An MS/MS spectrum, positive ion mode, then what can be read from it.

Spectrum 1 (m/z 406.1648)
FAINT, 0-15% | 238.0865 [C15H12NO2+],248.1066,360.1605 [C23H22NO3+]
MODERATE, 15-50% | 107.0496 [C7H7O+],234.0911 [C16H12NO+],251.0932,324.1376,388.1546 [C24H22NO4+]
INTENSE, 50-100% | 91.0548 [C7H7+],342.1487 [C23H20NO2+]
Call: Ion C24H24NO5+, likely [M+H]+ of C24H23NO5; structure open. CE 27.5.

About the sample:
Organism listed for the study: Marchantia polymorpha
MS platform: Q Exactive
Title: Reference metabolome of Marchantia polymorpha, several tissues, redundant spectra removed
